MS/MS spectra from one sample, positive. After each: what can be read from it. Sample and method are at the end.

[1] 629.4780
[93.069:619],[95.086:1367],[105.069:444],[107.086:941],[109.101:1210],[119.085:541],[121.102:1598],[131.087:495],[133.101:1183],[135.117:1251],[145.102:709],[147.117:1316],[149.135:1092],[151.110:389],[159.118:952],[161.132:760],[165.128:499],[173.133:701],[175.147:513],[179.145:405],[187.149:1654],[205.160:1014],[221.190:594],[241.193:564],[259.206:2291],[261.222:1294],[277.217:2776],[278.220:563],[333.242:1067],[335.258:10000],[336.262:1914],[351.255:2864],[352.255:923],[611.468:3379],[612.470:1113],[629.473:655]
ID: Ion formula C39H65O6+; adduct and structure open. (p = 0.93). RT = 616 s.
Annotated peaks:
- 629.473 = C39H65O6+ (precursor)
- 611.468 = C39H63O5+ (H2O lost)
- 351.255 = C21H35O4+
- 335.258 = C21H35O3+
- 333.242 = C21H33O3+
- 277.217 = C18H29O2+
- 261.222 = C18H29O+
- 259.206 = C18H27O+
- 221.190 = C15H25O+
- 187.149 = C14H19+
- 173.133 = C13H17+
- 165.128 = C11H17O+
- 147.117 = C11H15+
- 145.102 = C11H13+
- 135.117 = C10H15+
- 133.101 = C10H13+
- 121.102 = C9H13+
- 119.085 = C9H11+
- 109.101 = C8H13+
- 107.086 = C8H11+
- 105.069 = C8H9+
- 95.086 = C7H11+
- 93.069 = C7H9+

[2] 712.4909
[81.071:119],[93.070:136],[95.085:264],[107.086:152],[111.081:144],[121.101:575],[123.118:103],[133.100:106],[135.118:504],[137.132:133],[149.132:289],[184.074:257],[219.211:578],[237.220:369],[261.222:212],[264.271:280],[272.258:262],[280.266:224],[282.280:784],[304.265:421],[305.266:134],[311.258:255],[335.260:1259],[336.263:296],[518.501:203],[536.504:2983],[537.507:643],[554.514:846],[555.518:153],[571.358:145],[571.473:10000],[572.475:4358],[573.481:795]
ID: Lipid: PE 34:4 (C39H70NO8P, [M+H]+). Only the total of carbons and double bonds is known. RT = 612 s.
Annotated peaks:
- 571.473 = C37H63O4+ (C2H8NO4P lost)
- 554.514 = C34H68NO4+ (C5H3O4P lost)
- 536.504 = C34H66NO3+ (C5H5O5P lost)
- 304.265 = C20H34NO+
- 282.280 = C18H36NO+
- 219.211 = C16H27+
- 135.118 = C10H15+
- 121.101 = C9H13+

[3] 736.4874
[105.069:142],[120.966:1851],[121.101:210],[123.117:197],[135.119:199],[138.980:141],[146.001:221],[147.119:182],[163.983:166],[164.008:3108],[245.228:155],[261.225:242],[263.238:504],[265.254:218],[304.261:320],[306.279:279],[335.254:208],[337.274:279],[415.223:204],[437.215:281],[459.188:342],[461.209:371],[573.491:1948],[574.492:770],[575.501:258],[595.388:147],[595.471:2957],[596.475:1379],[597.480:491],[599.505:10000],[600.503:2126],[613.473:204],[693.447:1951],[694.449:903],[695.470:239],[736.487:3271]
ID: Ion C39H72NNaO8P+, likely [M+Na]+ of C39H72NO8P; structure open. Class: Glycerophospholipids. (p = 0.96). RT = 705 s.
Annotated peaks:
- 736.487 = C39H72NNaO8P+ (precursor)
- 693.447 = C37H67NaO8P+ (C2H5N lost)
- 263.238 = C18H31O+
- 164.008 = C2H8NNaO4P+

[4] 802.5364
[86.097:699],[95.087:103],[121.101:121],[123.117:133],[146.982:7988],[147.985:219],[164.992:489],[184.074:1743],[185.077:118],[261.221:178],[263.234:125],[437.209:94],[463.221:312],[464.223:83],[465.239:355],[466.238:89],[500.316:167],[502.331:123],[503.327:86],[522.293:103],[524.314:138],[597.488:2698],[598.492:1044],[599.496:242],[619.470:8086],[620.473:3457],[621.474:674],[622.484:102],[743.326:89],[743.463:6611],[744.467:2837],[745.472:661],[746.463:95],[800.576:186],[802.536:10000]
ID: Lipid PC 36:5 (C44H78NO8P, [M+Na]+); chains and positions are not fixed. (p = 0.98). RT = 622 s.
Annotated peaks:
- 802.536 = C44H78NNaO8P+ (precursor)
- 743.463 = C41H69NaO8P+ (C3H9N lost)
- 597.488 = C39H65O4+
- 465.239 = C23H39NaO6P+
- 164.992 = C2H7NaO5P+
- 146.982 = C2H5NaO4P+
- 86.097 = C5H12N+

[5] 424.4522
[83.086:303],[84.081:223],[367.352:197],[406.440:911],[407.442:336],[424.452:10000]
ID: Ion formula C28H58NO+; adduct and structure open. (p = 0.97). RT = 779 s.
Annotated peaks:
- 424.452 = C28H58NO+ (precursor)
- 406.440 = C28H56N+ (H2O lost)
- 84.081 = C5H10N+
- 83.086 = C6H11+
Structure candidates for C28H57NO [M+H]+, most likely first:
- 2-hexacosyliminoethanol, CCCCCCCCCCCCCCCCCCCCCCCCCCN=CCO, p=0.22
- N-(2-decyloctadecylidene)hydroxylamine, CCCCCCCCCCCCCCCCC(C=NO)CCCCCCCCCC, p=0.05
- N-(2-dodecylhexadecylidene)hydroxylamine, CCCCCCCCCCCCCCC(C=NO)CCCCCCCCCCCC, p=0.05
- none of these, p=0.68

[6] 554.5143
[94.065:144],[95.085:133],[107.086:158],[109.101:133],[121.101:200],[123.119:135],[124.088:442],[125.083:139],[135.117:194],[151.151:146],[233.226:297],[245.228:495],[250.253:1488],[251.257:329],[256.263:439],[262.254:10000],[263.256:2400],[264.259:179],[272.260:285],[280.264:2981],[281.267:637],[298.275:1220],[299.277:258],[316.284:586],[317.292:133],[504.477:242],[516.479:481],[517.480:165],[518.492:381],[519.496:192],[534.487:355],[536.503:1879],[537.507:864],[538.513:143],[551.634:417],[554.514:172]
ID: Ion formula C34H68NO4+; adduct and structure open. (p = 1.00). RT = 641 s.
Annotated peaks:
- 554.514 = C34H68NO4+ (precursor)
- 536.503 = C34H66NO3+ (H2O lost)
- 316.284 = C18H38NO3+
- 298.275 = C18H36NO2+
- 280.264 = C18H34NO+
- 262.254 = C18H32N+
- 250.253 = C17H32N+

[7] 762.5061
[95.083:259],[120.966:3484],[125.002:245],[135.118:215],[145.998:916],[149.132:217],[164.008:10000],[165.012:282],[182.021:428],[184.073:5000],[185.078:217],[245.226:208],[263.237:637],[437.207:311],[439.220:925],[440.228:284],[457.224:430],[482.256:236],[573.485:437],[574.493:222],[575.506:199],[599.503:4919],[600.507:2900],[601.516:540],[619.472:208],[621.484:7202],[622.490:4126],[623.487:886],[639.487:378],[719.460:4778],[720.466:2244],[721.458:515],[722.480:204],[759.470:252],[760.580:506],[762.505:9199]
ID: Ion formula C41H74NNaO8P+; adduct and structure open. (p = 0.95). RT = 661 s.
Annotated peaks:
- 762.505 = C41H74NNaO8P+ (precursor)
- 621.484 = C39H66NaO4+ (C2H8NO4P lost)
- 601.516 = C37H70NaO4+ (C4H4NO4P lost)
- 573.485 = C35H66NaO4+ (C6H8NO4P lost)
- 263.237 = C18H31O+
- 164.008 = C2H8NNaO4P+
- 145.998 = C2H6NNaO3P+

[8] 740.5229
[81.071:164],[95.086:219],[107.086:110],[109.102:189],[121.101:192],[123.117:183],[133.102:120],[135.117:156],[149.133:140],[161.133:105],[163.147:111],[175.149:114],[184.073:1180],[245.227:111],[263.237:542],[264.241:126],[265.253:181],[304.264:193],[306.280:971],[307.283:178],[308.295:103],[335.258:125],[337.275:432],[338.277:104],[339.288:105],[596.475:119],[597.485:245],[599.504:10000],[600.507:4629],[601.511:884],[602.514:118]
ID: Ion formula C41H75NO8P+; adduct and structure open. Class: Glycerophospholipids. (p = 1.00). RT = 787 s.
Annotated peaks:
- 599.504 = C39H67O4+ (C2H8NO4P lost)
- 337.275 = C21H37O3+
- 306.280 = C20H36NO+
- 263.237 = C18H31O+
- 184.073 = C5H15NO4P+

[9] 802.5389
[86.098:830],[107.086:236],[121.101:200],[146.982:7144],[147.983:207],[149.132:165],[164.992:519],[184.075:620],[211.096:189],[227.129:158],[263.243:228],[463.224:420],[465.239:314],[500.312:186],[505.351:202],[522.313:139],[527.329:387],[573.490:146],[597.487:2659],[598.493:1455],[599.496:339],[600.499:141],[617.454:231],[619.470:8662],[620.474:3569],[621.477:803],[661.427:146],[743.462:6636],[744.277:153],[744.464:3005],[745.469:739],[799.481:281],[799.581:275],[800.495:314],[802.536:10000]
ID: Lipid PC 36:5 (C44H78NO8P, [M+Na]+); chains and positions are not fixed. (p = 0.98). RT = 668 s.
Annotated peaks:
- 802.536 = C44H78NNaO8P+ (precursor)
- 743.462 = C41H69NaO8P+ (C3H9N lost)
- 598.493 = C33H70NNaO4P+
- 463.224 = C25H36O6P+
- 184.075 = C12H10NO+
- 164.992 = C2H7NaO5P+
- 146.982 = C2H5NaO4P+

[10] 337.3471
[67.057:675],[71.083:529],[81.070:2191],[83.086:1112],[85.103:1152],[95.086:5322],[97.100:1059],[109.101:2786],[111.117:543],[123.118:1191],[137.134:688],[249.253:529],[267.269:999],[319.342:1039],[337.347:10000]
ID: Ion formula C23H45O+; adduct and structure open. (p = 0.94). RT = 605 s.
Annotated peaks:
- 337.347 = C23H45O+ (precursor)
- 267.269 = C18H35O+ (C5H10 lost)
- 123.118 = C9H15+
- 111.117 = C8H15+
- 109.101 = C8H13+
- 97.100 = C7H13+
- 95.086 = C7H11+
- 83.086 = C6H11+
- 81.070 = C6H9+
Structure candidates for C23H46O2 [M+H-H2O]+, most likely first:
- 6-Hydroxy-4-tricosanone, CCCCCCCCCCCCCCCCCC(O)CC(=O)CCC, p=0.11
- CCCCCCCCCCCCCCCCCCCC(=O)CCCO (in silico), p=0.04
- none of these, p=0.85

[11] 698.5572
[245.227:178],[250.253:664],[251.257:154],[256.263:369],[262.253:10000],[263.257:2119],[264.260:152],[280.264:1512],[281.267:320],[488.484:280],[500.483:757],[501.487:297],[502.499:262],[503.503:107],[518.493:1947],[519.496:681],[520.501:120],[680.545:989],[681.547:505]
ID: Ion C40H76NO8+, likely [M+H]+ of C40H75NO8; structure open. (p = 0.99). RT = 611 s.
Annotated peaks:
- 680.545 = C40H74NO7+ (H2O lost)
- 518.493 = C34H64NO2+ (C6H12O6 lost)
- 500.483 = C34H62NO+ (C6H14O7 lost)
- 280.264 = C18H34NO+
- 262.253 = C18H32N+
- 250.253 = C17H32N+

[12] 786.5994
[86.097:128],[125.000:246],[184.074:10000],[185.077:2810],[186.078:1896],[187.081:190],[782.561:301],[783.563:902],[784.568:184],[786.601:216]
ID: [M+H]+ of PC 36:2, C44H84NO8P (rule-based lipid annotation). Sum composition; the individual chains are not resolved. RT = 624 s.
Annotated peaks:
- 786.601 = C44H85NO8P+ (precursor)
- 184.074 = C5H15NO4P+

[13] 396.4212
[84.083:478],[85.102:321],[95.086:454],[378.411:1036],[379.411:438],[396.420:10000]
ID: Ion formula C26H54NO+; adduct and structure open. (p = 0.97). RT = 741 s.
Annotated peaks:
- 396.420 = C26H54NO+ (precursor)
- 378.411 = C26H52N+ (H2O lost)
- 95.086 = C7H11+
- 85.102 = C6H13+
Structure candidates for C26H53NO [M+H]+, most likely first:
- 1-piperidin-2-ylhenicosan-1-ol, CCCCCCCCCCCCCCCCCCCCC(O)C1CCCCN1, p=0.33
- 2-(hexylamino)-3-tetradecylcyclohexan-1-ol, CCCCCCCCCCCCCCC1CCCC(O)C1NCCCCCC, p=0.04
- none of these, p=0.63

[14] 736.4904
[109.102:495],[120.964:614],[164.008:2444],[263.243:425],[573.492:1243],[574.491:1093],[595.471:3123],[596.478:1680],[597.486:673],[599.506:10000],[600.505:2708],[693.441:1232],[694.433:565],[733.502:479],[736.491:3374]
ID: Ion C39H72NNaO8P+, likely [M+Na]+ of C39H72NO8P; structure open. Class: Glycerophospholipids. (p = 0.96). RT = 743 s.
Annotated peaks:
- 736.491 = C39H72NNaO8P+ (precursor)
- 596.478 = C33H68NNaO4P+ (C6H4O4 lost)
- 164.008 = C2H8NNaO4P+
- 109.102 = C8H13+

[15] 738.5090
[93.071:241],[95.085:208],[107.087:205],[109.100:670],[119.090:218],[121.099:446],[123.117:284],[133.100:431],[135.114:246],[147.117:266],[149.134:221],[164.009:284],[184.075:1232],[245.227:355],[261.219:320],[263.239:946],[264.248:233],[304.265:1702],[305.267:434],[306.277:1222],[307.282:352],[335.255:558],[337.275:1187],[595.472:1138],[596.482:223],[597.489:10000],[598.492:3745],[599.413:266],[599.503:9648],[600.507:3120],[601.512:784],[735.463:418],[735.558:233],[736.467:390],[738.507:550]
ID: Ion formula C41H73NO8P+; adduct and structure open. (p = 1.00). RT = 645 s.
Annotated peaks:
- 738.507 = C41H73NO8P+ (precursor)
- 599.503 = C39H67O4+ (C2H6NO4P lost)
- 597.489 = C39H65O4+ (C2H8NO4P lost)
- 337.275 = C21H37O3+
- 304.265 = C20H34NO+
- 109.100 = C8H13+

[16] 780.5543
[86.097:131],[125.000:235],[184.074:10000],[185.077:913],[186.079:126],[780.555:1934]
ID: Fragments are those of a phosphatidylcholine. Mass fits PC 36:5, C44H78NO8P, as [M+H]+. Sum composition; the individual chains are not resolved. RT = 620 s.
Annotated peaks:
- 780.555 = C44H79NO8P+ (precursor)
- 184.074 = C5H15NO4P+

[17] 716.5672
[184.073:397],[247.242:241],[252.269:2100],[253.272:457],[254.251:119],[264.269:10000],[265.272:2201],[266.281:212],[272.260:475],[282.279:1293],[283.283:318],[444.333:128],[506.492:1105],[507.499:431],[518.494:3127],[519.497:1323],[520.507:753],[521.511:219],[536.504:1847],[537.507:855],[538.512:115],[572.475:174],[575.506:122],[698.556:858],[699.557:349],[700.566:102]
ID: Ion C40H78NO9+, likely [M+H]+ of C40H77NO9; structure open. Class: Sphingolipids. (p = 1.00). RT = 618 s.
Annotated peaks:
- 698.556 = C40H76NO8+ (H2O lost)
- 536.504 = C34H66NO3+ (C6H12O6 lost)
- 518.494 = C34H64NO2+ (C6H14O7 lost)
- 506.492 = C33H64NO2+
- 282.279 = C18H36NO+
- 272.260 = C16H34NO2+
- 264.269 = C18H34N+
- 252.269 = C17H34N+

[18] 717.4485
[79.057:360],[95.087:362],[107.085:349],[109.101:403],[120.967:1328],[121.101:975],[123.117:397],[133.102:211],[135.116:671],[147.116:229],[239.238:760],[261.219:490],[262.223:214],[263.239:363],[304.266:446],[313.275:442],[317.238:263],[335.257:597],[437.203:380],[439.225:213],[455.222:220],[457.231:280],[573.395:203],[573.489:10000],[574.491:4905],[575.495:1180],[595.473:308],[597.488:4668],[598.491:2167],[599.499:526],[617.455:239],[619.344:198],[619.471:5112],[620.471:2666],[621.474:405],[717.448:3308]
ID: Ion C39H67NaO8P+, likely [M+Na]+ of C39H67O8P; structure open. (p = 0.96). RT = 716 s.
Annotated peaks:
- 717.448 = C39H67NaO8P+ (precursor)
- 619.471 = C39H64NaO4+ (H3PO4 lost)
- 597.488 = C37H66NaO4+ (C2HO4P lost)
- 573.489 = C37H65O4+ (C2H2NaO4P lost)
- 313.275 = C19H37O3+
- 261.219 = C16H30NaO+
- 239.238 = C16H31O+
- 135.116 = C10H15+
- 121.101 = C9H13+
- 109.101 = C8H13+

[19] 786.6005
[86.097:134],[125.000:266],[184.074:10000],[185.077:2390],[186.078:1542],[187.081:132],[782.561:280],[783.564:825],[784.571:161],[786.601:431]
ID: Lipid: PC 36:2 (C44H84NO8P, [M+H]+). RT = 648 s.
Annotated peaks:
- 786.601 = C44H85NO8P+ (precursor)
- 184.074 = C5H15NO4P+

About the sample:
Source given for the study: food metagenome
Acquired on: maXis
Material: black chia seeds
Study: GFOP - subsets - Qemistree
Tags: food, global foodomics
